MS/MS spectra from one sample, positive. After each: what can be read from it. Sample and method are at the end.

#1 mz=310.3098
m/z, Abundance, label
199.2416, 1.00, C14H31+
170.2035, 0.23, 
256.3183, 0.19, 
125.1186, 0.14, 
95.0982, 0.13, 
253.7584, 0.11, 
270.2094, 0.09, 
Assignment: Composition C20H40NO+; not identified further. Elutes at 2090 s.

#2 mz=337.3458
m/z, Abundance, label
95.0854, 1.00, C7H11+
319.2990, 0.70, 
109.1010, 0.61, C8H13+
123.1166, 0.43, C9H15+
97.1010, 0.39, C7H13+
337.3465, 0.29, precursor
111.1166, 0.24, C8H15+
137.1321, 0.18, C10H17+
151.1478, 0.17, C11H19+
99.0438, 0.14, 
97.0648, 0.10, C6H9O+
137.0957, 0.10, 
121.1012, 0.10, C9H13+
133.1006, 0.10, 
Assignment: C23H45O+; most likely C23H44O as [M+H]+. No structure assigned. Elutes at 2148 s.
Candidates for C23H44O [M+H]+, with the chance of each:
tricos-14-en-6-one, CCCCCCCCC=CCCCCCCCC(=O)CCCCC 9%
tricos-14-en-2-one, CCCCCCCCC=CCCCCCCCCCCCC(C)=O 4%
none of these 87%

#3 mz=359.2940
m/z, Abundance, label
359.2947, 1.00, precursor
149.0595, 0.30, C9H9O2+
215.1428, 0.27, C15H19O+
201.1272, 0.15, C14H17O+
191.1065, 0.08, C12H15O2+
135.0803, 0.08, C9H11O+
187.1116, 0.08, C13H15O+
149.0959, 0.07, C10H13O+
233.1536, 0.07, C15H21O2+
177.0908, 0.05, C11H13O2+
175.1116, 0.04, C12H15O+
173.0958, 0.04, C12H13O+
97.1012, 0.04, C7H13+
109.1011, 0.03, C8H13+
Assignment: Precursor ion composition C24H39O2+; no structure assigned. Elutes at 2123 s.

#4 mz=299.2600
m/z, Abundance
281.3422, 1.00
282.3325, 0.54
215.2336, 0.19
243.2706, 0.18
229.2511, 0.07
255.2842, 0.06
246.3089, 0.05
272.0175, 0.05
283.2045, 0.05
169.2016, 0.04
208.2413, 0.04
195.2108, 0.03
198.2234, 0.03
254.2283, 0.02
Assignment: No confident match or formula. Elutes at 1002 s.

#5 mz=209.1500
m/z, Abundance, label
209.1529, 1.00, precursor
95.0855, 0.25, C7H11+
173.1323, 0.23, C13H17+ loss of 2 H2O
191.1429, 0.20, C13H19O+ loss of H2O
149.1323, 0.16, C11H17+ loss of C2H4O2
107.0855, 0.12, C8H11+
163.1479, 0.10, C12H19+ loss of CH2O2
109.1011, 0.08, C8H13+
93.0698, 0.07, C7H9+
131.0854, 0.06, C10H11+ loss of C3H10O2
147.1167, 0.06, C11H15+ loss of C2H6O2
152.1068, 0.05, 
97.0648, 0.04, C6H9O+
121.1011, 0.04, C9H13+ loss of C4H8O2
Assignment: Composition C13H21O2+; not identified further. Elutes at 1653 s.

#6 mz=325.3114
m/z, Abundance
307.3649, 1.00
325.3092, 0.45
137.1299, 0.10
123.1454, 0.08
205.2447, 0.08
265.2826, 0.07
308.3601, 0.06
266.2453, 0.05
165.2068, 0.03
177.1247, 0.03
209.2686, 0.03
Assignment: No confident match or formula. Elutes at 2171 s.

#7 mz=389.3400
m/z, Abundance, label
389.3407, 1.00, precursor
135.0801, 0.21, C9H11O+
149.0957, 0.16, C10H13O+
203.1425, 0.09, C14H19O+
175.1113, 0.08, C12H15O+
151.0750, 0.07, C9H11O2+
179.1062, 0.04, C11H15O2+
97.1010, 0.04, C7H13+
123.1166, 0.03, C9H15+
111.1167, 0.03, C8H15+
189.1270, 0.03, C13H17O+
109.1010, 0.02, C8H13+
163.1114, 0.02, C11H15O+
95.0854, 0.02, C7H11+
Assignment: Ion formula probably C26H45O2+. Elutes at 2843 s.

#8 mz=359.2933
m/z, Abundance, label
95.0855, 1.00, C7H11+
109.1010, 0.60, C8H13+
359.2916, 0.52, precursor
105.0697, 0.25, C8H9+
97.1011, 0.24, C7H13+
123.1166, 0.22, C9H15+
303.2289, 0.21, 
149.0594, 0.19, C9H9O2+
121.0645, 0.14, C8H9O+
277.2130, 0.10, 
137.1322, 0.08, C10H17+
111.1166, 0.06, C8H15+
103.0541, 0.05, C8H7+
191.1063, 0.05, C12H15O2+
Assignment: Composition C24H39O2+; not identified further. Elutes at 2195 s.
Candidates, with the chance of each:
1-Phenyloctadecane-1,3-dione, CCCCCCCCCCCCCCCC(=O)CC(=O)c1ccccc1 as [M+H]+ 13%
[(2R)-2-hydroxy-2-phenylethyl] hexadecanoate, CCCCCCCCCCCCCCCC(=O)OCC(O)c1ccccc1 as [M+H-H2O]+ 4%
(4-ethenylphenyl) hexadecanoate, C=Cc1ccc(OC(=O)CCCCCCCCCCCCCCC)cc1 as [M+H]+ 3%
[(Z)-2-phenylethenyl] hexadecanoate, CCCCCCCCCCCCCCCC(=O)OC=Cc1ccccc1 as [M+H]+ (in silico) 3%
none of these 77%

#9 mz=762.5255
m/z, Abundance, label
578.5204, 1.00, 
184.0730, 0.56, C5H15NO4P+
577.5144, 0.12, C37H69O4+
95.0856, 0.07, C7H11+
185.0768, 0.06, 
109.1009, 0.05, C8H13+
97.1015, 0.04, C7H13+
121.1006, 0.04, C9H13+
106.9030, 0.03, 
123.1162, 0.03, 
142.1677, 0.03, 
669.5645, 0.03, 
448.9958, 0.02, 
171.9981, 0.02, 
Assignment: C40H77NO10P+; most likely C40H76NO10P as [M+H]+. No structure assigned. Class: Glycerophospholipids. Elutes at 3110 s.

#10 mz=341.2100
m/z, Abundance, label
219.1376, 1.00, C14H19O2+
135.0802, 0.97, C9H11O+
163.1115, 0.54, C11H15O+
151.0751, 0.44, C9H11O2+
149.0595, 0.38, C9H9O2+
149.0959, 0.20, C10H13O+
107.0490, 0.19, C7H7O+
163.0750, 0.19, C10H11O2+
201.1270, 0.14, C14H17O+
177.0906, 0.12, C11H13O2+
341.2137, 0.12, precursor
191.1427, 0.11, C13H19O+
135.0439, 0.10, C8H7O2+
173.0958, 0.09, C12H13O+
Assignment: Composition C22H29O3+; not identified further. Elutes at 1129 s.

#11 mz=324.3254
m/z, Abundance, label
324.3255, 1.00, precursor
97.1011, 0.13, C7H13+
111.1168, 0.10, C8H15+
184.1691, 0.06, C11H22NO+
198.1847, 0.05, C12H24NO+
170.1537, 0.05, C10H20NO+
156.1380, 0.05, C9H18NO+
212.2007, 0.05, C13H26NO+
226.2162, 0.05, C14H28NO+ loss of C7H14
142.1224, 0.04, C8H16NO+
240.2317, 0.04, C15H30NO+ loss of C6H12
128.1068, 0.04, C7H14NO+
125.1323, 0.03, 
254.2469, 0.03, C16H32NO+ loss of C5H10
Assignment: C21H41NO, [M+H]+: *NCCCCC with * = one 16:1 acyl chain or an isomer (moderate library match). Elutes at 1944 s.

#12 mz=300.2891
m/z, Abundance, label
300.2905, 1.00, precursor
270.2787, 0.98, C17H36NO+ loss of CH2O
140.1430, 0.68, C9H18N+
282.2788, 0.63, C18H36NO+ loss of H2O
272.2945, 0.54, C17H38NO+ loss of CO
184.2055, 0.42, C12H26N+
156.1743, 0.37, C10H22N+
97.1010, 0.23, C7H13+
282.3160, 0.20, 
254.2831, 0.17, C17H36N+ loss of CH2O2
263.7316, 0.14, 
95.0854, 0.11, C7H11+
187.1886, 0.10, 
266.2832, 0.10, 
Assignment: C18H38NO2+; most likely C18H37NO2 as [M+H]+. No structure assigned. Elutes at 1475 s.

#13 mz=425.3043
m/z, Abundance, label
425.3042, 1.00, precursor
299.2363, 0.76, C21H31O+
369.2418, 0.54, C24H33O3+ loss of C4H8
407.2939, 0.12, C28H39O2+ loss of H2O
341.2459, 0.04, C23H33O2+ loss of C5H8O
313.1794, 0.03, C20H25O3+
140.1068, 0.03, 
141.1101, 0.03, 
285.1843, 0.02, 
269.1533, 0.02, 
325.2149, 0.02, 
298.2290, 0.02, 
Assignment: Composition C28H41O3+; not identified further. Elutes at 2227 s.

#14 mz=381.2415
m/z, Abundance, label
149.0594, 1.00, C9H9O2+
135.0802, 0.42, C9H11O+
203.1426, 0.28, C14H19O+
121.0282, 0.11, C7H5O2+
163.1113, 0.11, C11H15O+
107.0491, 0.11, C7H7O+
175.1114, 0.10, C12H15O+
259.1688, 0.10, C17H23O2+
151.0752, 0.10, C9H11O2+
201.1270, 0.08, C14H17O+
109.1010, 0.08, C8H13+
149.0961, 0.07, C10H13O+
123.1166, 0.07, C9H15+
97.1012, 0.07, C7H13+
Assignment: Ion formula probably C25H33O3+. Elutes at 1352 s.

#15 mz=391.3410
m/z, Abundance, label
131.0701, 1.00, C6H11O3+
149.0807, 0.95, C6H13O4+
167.0913, 0.56, C6H15O5+
133.0857, 0.48, 
93.0546, 0.35, C3H9O3+
101.0597, 0.31, C5H9O2+
97.1012, 0.30, C7H13+
119.0701, 0.27, C5H11O3+
115.0753, 0.26, C6H11O2+
149.0232, 0.26, 
111.1168, 0.21, C8H15+
109.1012, 0.15, C8H13+
95.0857, 0.12, C7H11+
123.1169, 0.10, C9H15+
Assignment: C22H47O5+; most likely C22H46O5 as [M+H]+. No structure assigned. Elutes at 1652 s.
Candidates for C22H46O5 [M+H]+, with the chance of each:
CC(C)CCCC(C)CCCC(C)CCCOCC(O)COCC(O)CO 26%
3-(3-hexadecoxy-2-hydroxypropoxy)propane-1,2-diol, CCCCCCCCCCCCCCCCOCC(O)COCC(O)CO 14%
none of these 60%

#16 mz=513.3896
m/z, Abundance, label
116.1069, 1.00, C6H14NO+
513.3889, 0.89, precursor
144.1017, 0.24, C7H14NO2+
123.1167, 0.13, C9H15+
198.1850, 0.09, C12H24NO+
142.1224, 0.06, C8H16NO+
438.3208, 0.05, C25H44NO5+ loss of C3H9NO
316.2117, 0.03, 
Assignment: C28H53N2O6+; most likely C28H52N2O6 as [M+H]+. No structure assigned. Elutes at 973 s.
Candidates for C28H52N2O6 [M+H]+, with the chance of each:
CCCON1C(C)(C)CC(OC(=O)CCC(=O)OC2CC(C)(C)N(OCCC)C(C)(C)C2)CC1(C)C 12%
CC(C)ON1C(C)(C)CC(OC(=O)CCC(=O)OC2CC(C)(C)N(OC(C)C)C(C)(C)C2)CC1(C)C 11%
COCCN1C(C)(C)CC(OC(=O)CCC(=O)OC2CC(C)(C)N(CCOC)C(C)(C)C2)CC1(C)C (in silico) 7%
none of these 70%

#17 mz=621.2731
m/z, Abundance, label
565.2102, 1.00, C31H31F2N2O6+ loss of C4H8
509.1481, 0.94, C27H23F2N2O6+
377.0545, 0.53, C20H10FN2O5+
337.0233, 0.41, 
393.0855, 0.36, C21H14FN2O5+
453.0857, 0.21, C23H15F2N2O6+
131.0853, 0.17, C10H11+
173.1322, 0.13, 
147.1168, 0.08, 
239.0463, 0.07, 
279.0777, 0.07, 
283.0189, 0.05, 
339.2889, 0.05, 
181.1007, 0.05, C14H13+
Assignment: Best formula C35H38F2N2O6 as [M+H]+; not identified further. Elutes at 962 s.

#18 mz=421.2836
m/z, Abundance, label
421.2840, 1.00, precursor
350.1981, 0.51, C22H26N2O2+•
309.1589, 0.36, C19H21N2O2+
308.1511, 0.29, C19H20N2O2+•
251.0807, 0.24, C15H11N2O2+
136.0752, 0.05, C8H10NO+
321.1585, 0.05, C20H21N2O2+
351.2047, 0.03, C22H27N2O2+ loss of C5H10
403.2738, 0.02, C27H35N2O+ loss of H2O
322.1620, 0.01, 
239.0806, 0.01, 
238.0732, 0.01, 
Assignment: C27H37N2O2+; most likely C27H36N2O2 as [M+H]+. No structure assigned. Class: Anthracenes. Elutes at 2545 s.
Candidates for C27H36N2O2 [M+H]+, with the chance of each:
CCCCCCCCNc1ccc(NCCCCC)c2c1C(=O)c1ccccc1C2=O (in silico) 16%
CCCCC(CC)CNc1ccc(NCCC(C)C)c2c1C(=O)c1ccccc1C2=O 12%
none of these 72%

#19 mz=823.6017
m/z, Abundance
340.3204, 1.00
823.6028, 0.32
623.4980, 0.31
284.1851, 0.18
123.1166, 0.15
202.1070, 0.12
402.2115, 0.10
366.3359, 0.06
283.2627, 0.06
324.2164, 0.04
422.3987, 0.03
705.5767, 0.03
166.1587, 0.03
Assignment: Not annotated. Elutes at 2717 s.

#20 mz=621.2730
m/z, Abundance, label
621.2726, 1.00, precursor
565.2101, 0.95, C31H31F2N2O6+ loss of C4H8
509.1481, 0.15, C27H23F2N2O6+
508.3957, 0.13, 
433.1169, 0.10, C24H18FN2O5+
396.2710, 0.06, 
377.0545, 0.05, C20H10FN2O5+
509.3987, 0.04, 
369.1815, 0.02, 
Assignment: Best formula C35H38F2N2O6 as [M+H]+; not identified further. Elutes at 1339 s.

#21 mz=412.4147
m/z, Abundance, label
412.4156, 1.00, precursor
394.4033, 0.56, C26H52NO+ loss of H2O
382.4027, 0.28, C25H52NO+ loss of CH2O
326.3409, 0.25, C21H44NO+ loss of C5H10O
169.1332, 0.21, 
338.3770, 0.15, C23H48N+ loss of C3H6O2
284.2938, 0.14, C18H38NO+
123.1166, 0.13, C9H15+
244.1777, 0.13, 
97.1009, 0.11, C7H13+
112.0758, 0.10, C6H10NO+
243.1727, 0.10, 
109.1011, 0.08, C8H13+
364.3929, 0.07, C25H50N+ loss of CH4O2
Assignment: C26H54NO2+; most likely C26H53NO2 as [M+H]+. No structure assigned. Elutes at 2880 s.

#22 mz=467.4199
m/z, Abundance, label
138.1273, 1.00, C9H16N+
183.1487, 0.58, C10H19N2O+
112.0755, 0.25, C6H10NO+
123.1166, 0.23, C9H15+
126.0910, 0.15, C7H12NO+
99.0915, 0.13, C5H11N2+
169.1332, 0.13, C9H17N2O+
121.1009, 0.12, C9H13+
168.1379, 0.11, C10H18NO+
155.1539, 0.08, C9H19N2+
96.0806, 0.05, C6H10N+
127.0863, 0.04, C6H11N2O+
93.0697, 0.04, 
124.1118, 0.04, 
Assignment: Composition C28H55N2O3+; not identified further. Class: Fatty Acyls. Elutes at 2822 s.

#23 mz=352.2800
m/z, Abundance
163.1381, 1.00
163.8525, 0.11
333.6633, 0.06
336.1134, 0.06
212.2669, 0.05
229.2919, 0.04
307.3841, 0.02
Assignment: No annotation. Elutes at 1259 s.

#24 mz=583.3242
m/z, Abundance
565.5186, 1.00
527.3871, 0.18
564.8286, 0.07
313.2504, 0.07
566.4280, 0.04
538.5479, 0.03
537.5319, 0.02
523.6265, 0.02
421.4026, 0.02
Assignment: Not annotated. Elutes at 1218 s.

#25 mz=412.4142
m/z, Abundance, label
326.3405, 1.00, C21H44NO+ loss of C5H10O
394.4030, 0.99, C26H52NO+ loss of H2O
412.4144, 0.92, precursor
370.3671, 0.55, C23H48NO2+ loss of C3H6
324.3617, 0.49, C22H46N+ loss of C4H8O2
382.4025, 0.37, C25H52NO+ loss of CH2O
298.3100, 0.31, C19H40NO+
393.4259, 0.27, 
368.3877, 0.27, C24H50NO+ loss of C2H4O
366.3705, 0.25, C24H48NO+ loss of C2H6O
352.3904, 0.22, 
97.1010, 0.21, C7H13+
364.3925, 0.14, C25H50N+ loss of CH4O2
95.0854, 0.11, C7H11+
Assignment: C26H54NO2+; most likely C26H53NO2 as [M+H]+. No structure assigned. Elutes at 2815 s.

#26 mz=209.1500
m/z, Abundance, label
209.1527, 1.00, precursor
191.1427, 0.13, C13H19O+ loss of H2O
173.1322, 0.13, C13H17+ loss of 2 H2O
95.0854, 0.12, C7H11+
149.1322, 0.08, C11H17+ loss of C2H4O2
163.1478, 0.06, C12H19+ loss of CH2O2
107.0854, 0.06, C8H11+
109.1010, 0.04, C8H13+
152.1067, 0.04, 
93.0697, 0.03, C7H9+
131.0853, 0.03, C10H11+ loss of C3H10O2
147.1165, 0.02, C11H15+ loss of C2H6O2
121.1011, 0.02, C9H13+ loss of C4H8O2
166.1221, 0.02, 
Assignment: Composition C13H21O2+; not identified further. Elutes at 1766 s.

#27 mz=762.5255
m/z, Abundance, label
184.0731, 1.00, 
577.5186, 0.61, C37H69O4+
185.0767, 0.16, 
95.0855, 0.07, C7H11+
265.2520, 0.05, C18H33O+
186.0774, 0.05, 
109.1011, 0.05, C8H13+
239.2367, 0.04, C16H31O+
313.2735, 0.04, 
352.2848, 0.03, 
117.0698, 0.03, 
123.1163, 0.03, 
97.1009, 0.03, 
124.9998, 0.02, 
Assignment: PS 34:1, C40H76NO10P, [M+H]+; phosphatidylserine by its class-specific fragments. Elutes at 3049 s.

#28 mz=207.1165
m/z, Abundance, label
207.1163, 1.00, precursor
129.0696, 0.73, C10H9+ loss of C6H6
91.0541, 0.16, C7H7+
178.0773, 0.07, 
179.0852, 0.06, C14H11+ loss of C2H4
Assignment: Composition C16H15+; not identified further. Elutes at 1071 s.

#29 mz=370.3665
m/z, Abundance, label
352.3566, 1.00, C23H46NO+ loss of H2O
370.3682, 0.49, precursor
340.3566, 0.03, 
95.0855, 0.02, 
Assignment: C23H48NO2+; most likely C23H47NO2 as [M+H]+. No structure assigned. Elutes at 2263 s.

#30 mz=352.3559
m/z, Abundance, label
352.3575, 1.00, precursor
303.3036, 0.24, C22H39+ loss of CH7NO
97.1010, 0.23, C7H13+
109.1008, 0.18, C8H13+
95.0853, 0.17, C7H11+
123.1166, 0.15, C9H15+
111.1166, 0.15, C8H15+
321.3143, 0.14, C22H41O+ loss of CH5N
149.1322, 0.13, C11H17+
135.1163, 0.13, C10H15+
121.1010, 0.10, C9H13+
163.1475, 0.09, C12H19+
191.1788, 0.07, C14H23+
177.1632, 0.07, C13H21+
Assignment: Composition C23H46NO+; not identified further. Elutes at 2647 s.

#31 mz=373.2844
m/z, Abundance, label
275.2113, 1.00, C17H27N2O+ loss of C6H10O
373.2813, 0.27, precursor
235.1800, 0.11, C14H23N2O+
187.1113, 0.02, 
Assignment: C23H37N2O2+; most likely C23H36N2O2 as [M+H]+. No structure assigned. Elutes at 2050 s.

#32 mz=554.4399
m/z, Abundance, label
340.3203, 1.00, C21H42NO2+
283.2626, 0.26, C18H35O2+
123.1166, 0.25, C9H15+
102.0912, 0.10, C5H12NO+
115.0387, 0.05, C5H7O3+
366.3359, 0.05, C23H44NO2+
242.2108, 0.04, C14H28NO2+
352.3922, 0.04, C24H50N+
554.4394, 0.03, precursor
536.5378, 0.03, 
296.3308, 0.02, 
300.2886, 0.02, 
Assignment: Composition C32H60NO6+; not identified further. Class: Fatty Acyls. Elutes at 3108 s.

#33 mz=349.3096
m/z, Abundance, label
349.3087, 1.00, precursor
109.1010, 0.62, C8H13+
237.1453, 0.61, 
123.1166, 0.41, C9H15+
151.1479, 0.30, C11H19+
95.0855, 0.29, C7H11+
97.0647, 0.28, C6H9O+
111.1167, 0.26, C8H15+
137.1321, 0.24, C10H17+
123.0802, 0.18, C8H11O+
149.1323, 0.17, C11H17+
125.0958, 0.17, C8H13O+
97.1010, 0.15, C7H13+
127.1115, 0.13, C8H15O+
Assignment: Composition C23H41O2+; not identified further. Elutes at 1092 s.

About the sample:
Source: Homo sapiens
MS platform: LTQ Orbitrap Velos
Preparation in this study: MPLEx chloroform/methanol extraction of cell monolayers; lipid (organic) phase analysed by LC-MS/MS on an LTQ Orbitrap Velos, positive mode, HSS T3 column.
Time: 48 h
Material: primary human airway epithelial cells
Method: lipidomics LC-MS/MS positive mode, HSS T3 column, LTQ Orbitrap Velos
Treatment: icMERS-CoV infection
Project: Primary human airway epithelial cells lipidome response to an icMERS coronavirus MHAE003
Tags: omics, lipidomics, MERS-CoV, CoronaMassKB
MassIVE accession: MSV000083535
